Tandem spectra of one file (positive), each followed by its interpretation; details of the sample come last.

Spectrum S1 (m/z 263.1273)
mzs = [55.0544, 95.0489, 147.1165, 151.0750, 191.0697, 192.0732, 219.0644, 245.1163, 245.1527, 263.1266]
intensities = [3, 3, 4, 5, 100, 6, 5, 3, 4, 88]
label = ["", "", "", "C9H11O2+", "C11H11O3+ loss of C4H8O", "", "C12H11O4+ loss of C3H8", "", "", "C15H19O4+ precursor"]
Call: The ion is C15H19O4+. Retention time: 4.2 min.

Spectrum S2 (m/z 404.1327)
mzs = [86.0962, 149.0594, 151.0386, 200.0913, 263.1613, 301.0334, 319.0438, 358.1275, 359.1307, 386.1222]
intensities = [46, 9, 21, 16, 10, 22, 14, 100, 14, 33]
label = ["C5H12N+", "C9H9O2+", "C8H7O3+", "C9H14NO4+", "", "C15H9O7+", "C15H11O8+ loss of C5H11N", "C19H20NO6+ loss of CH2O2", "", "C20H20NO7+ loss of H2O"]
Call: C20H22NO8+; most likely C20H21NO8 as [M+H]+. No structure assigned. Retention time: 4.0 min.

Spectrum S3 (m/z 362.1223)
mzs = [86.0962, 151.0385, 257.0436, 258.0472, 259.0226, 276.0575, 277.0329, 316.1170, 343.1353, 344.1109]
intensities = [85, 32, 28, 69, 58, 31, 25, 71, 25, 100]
label = ["C5H12N+", "C8H7O3+", "C14H9O5+", "", "C13H7O6+", "", "C13H9O7+ loss of C5H11N", "C17H18NO5+ loss of CH2O2", "", "C18H18NO6+ loss of H2O"]
Call: C18H20NO7+; most likely C18H19NO7 as [M+H]+. No structure assigned. Retention time: 4.2 min.

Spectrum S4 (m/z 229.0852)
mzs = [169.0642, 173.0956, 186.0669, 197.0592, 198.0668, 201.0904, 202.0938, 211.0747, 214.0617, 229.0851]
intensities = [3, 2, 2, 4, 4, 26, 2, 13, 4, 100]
label = ["C12H9O+ loss of C2H4O2", "C12H13O+ loss of C2O2", "", "C13H9O2+ loss of CH4O", "C13H10O2+•", "C13H13O2+ loss of CO", "", "C14H11O2+ loss of H2O", "C13H10O3+•", "C14H13O3+ precursor"]
Call: The ion is C14H13O3+. Retention time: 3.9 min.

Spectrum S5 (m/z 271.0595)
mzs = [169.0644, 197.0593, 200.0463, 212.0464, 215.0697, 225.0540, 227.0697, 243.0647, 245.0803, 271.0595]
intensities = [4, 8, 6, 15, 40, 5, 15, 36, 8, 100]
label = ["C12H9O+", "C13H9O2+ loss of C2H2O3", "C12H8O3+•", "C13H8O3+•", "C13H11O3+ loss of C2O2", "C14H9O3+ loss of CH2O2", "C14H11O3+ loss of CO2", "C14H11O4+ loss of CO", "", "C15H11O5+ precursor"]
Call: The ion is C15H11O5+. Retention time: 4.1 min.

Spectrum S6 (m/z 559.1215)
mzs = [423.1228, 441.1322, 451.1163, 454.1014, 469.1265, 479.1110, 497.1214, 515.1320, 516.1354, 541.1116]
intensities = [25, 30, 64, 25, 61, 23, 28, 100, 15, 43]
label = ["C27H19O5+", "C27H21O6+", "C28H19O6+", "", "C28H21O7+ loss of C2H2O4", "C29H19O7+ loss of CH4O4", "C29H21O8+ loss of CH2O3", "C29H23O9+ loss of CO2", "", "C30H21O10+ loss of H2O"]
Call: C30H23O11+; most likely C30H22O11 as [M+H]+. No structure assigned. Retention time: 3.9 min.
Ranked candidates: COc1cc(O)c(C(=O)O)c(-c2c(C)cc(O)c3oc4c(c23)C2(OC(=O)c3c(O)cc(OC)cc32)C(C)=CC4=O)c1 as [M+H]+: 26% | COc1cc(O)c2c(c1)C1=C(c3c(O)c(O)cc(C)c3-c3cc(OC)cc(O)c3C(=O)O)C(=O)C(O)=CC1(C)OC2=O as [M+H-H2O]+: 3% | not listed: 71%

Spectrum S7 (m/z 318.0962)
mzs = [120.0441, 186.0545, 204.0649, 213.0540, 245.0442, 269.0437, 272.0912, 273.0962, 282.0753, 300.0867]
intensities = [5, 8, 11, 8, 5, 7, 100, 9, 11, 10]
label = ["C7H6NO+", "C11H8NO2+", "C11H10NO3+", "C13H9O3+", "C13H9O5+ loss of C3H7NO", "C15H9O5+ loss of CH7NO", "C15H14NO4+ loss of CH2O2", "", "C16H12NO4+ loss of 2 H2O", "C16H14NO5+ loss of H2O"]
Call: C16H16NO6+; most likely C16H15NO6 as [M+H]+. No structure assigned. Retention time: 4.2 min.

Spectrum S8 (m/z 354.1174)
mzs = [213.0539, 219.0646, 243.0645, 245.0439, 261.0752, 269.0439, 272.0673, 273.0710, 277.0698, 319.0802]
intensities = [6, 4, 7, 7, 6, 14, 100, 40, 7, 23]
label = ["C13H9O3+", "C12H11O4+", "C14H11O4+", "C13H9O5+", "C14H13O5+ loss of C2H7NO3", "C15H9O5+ loss of CH11NO3", "C15H12O5+•", "", "C14H13O6+ loss of C2H7NO2", "C16H15O7+ loss of H2O + NH3"]
Call: C16H20NO8+; most likely C16H16O8 as [M+NH4]+. No structure assigned. Retention time: 4.2 min.

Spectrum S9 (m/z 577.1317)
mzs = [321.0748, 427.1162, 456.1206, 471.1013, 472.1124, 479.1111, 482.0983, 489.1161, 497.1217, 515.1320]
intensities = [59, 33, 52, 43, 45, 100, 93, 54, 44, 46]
label = ["C19H13O5+", "C26H19O6+", "C27H20O7+•", "", "C27H20O8+•", "C29H19O7+ loss of CH6O5", "C28H18O8+•", "C27H21O9+ loss of C3H4O3", "C29H21O8+ loss of CH4O4", "C29H23O9+ loss of CH2O3"]
Call: The ion is C30H25O12+. Retention time: 4.0 min.

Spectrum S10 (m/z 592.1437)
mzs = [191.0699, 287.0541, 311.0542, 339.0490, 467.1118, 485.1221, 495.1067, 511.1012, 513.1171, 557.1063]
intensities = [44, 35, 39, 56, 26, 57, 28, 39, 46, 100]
label = ["C11H11O3+", "C15H11O6+", "C17H11O6+", "C18H11O7+", "C28H19O7+", "C28H21O8+", "C29H19O8+ loss of CH7NO4", "C29H19O9+ loss of CH7NO3", "C29H21O9+ loss of CH5NO3", "C30H21O11+ loss of H2O + NH3"]
Call: C30H26NO12+; most likely C30H22O12 as [M+NH4]+. No structure assigned. Retention time: 4.2 min.

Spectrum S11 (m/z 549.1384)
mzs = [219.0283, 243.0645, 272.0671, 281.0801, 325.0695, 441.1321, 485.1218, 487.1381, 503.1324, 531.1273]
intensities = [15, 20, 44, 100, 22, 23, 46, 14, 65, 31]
label = ["C11H7O5+", "C14H11O4+", "C15H12O5+•", "C17H13O4+", "C18H13O6+", "C27H21O6+", "C28H21O8+ loss of CH2O2 + H2O", "C28H23O8+ loss of CH2O3", "C28H23O9+ loss of CH2O2", "C29H23O10+ loss of H2O"]
Call: C29H25O11+; most likely C29H24O11 as [M+H]+. No structure assigned. Retention time: 4.2 min.

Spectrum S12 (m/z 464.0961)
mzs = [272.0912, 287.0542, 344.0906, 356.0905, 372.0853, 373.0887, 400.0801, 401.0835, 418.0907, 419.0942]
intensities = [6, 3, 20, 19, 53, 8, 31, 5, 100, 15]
label = ["", "", "C21H14NO4+", "C22H14NO4+", "C22H14NO5+ loss of C2H4O4", "", "C23H14NO6+ loss of CH2O2 + H2O", "", "C23H16NO7+ loss of CH2O2", ""]
Call: C24H18NO9+; most likely C24H17NO9 as [M+H]+. No structure assigned. Retention time: 4.1 min.

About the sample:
Source: Alternaria
Mass spectrometer: Q Exactive
Study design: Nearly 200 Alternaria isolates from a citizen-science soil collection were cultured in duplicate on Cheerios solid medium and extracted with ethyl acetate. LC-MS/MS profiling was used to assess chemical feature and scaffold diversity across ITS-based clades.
Extract: ethyl acetate
Time: 3 weeks
Method: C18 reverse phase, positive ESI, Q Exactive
Material: fungal culture extract
Study: Chemical and Genetic Fungal Diversity
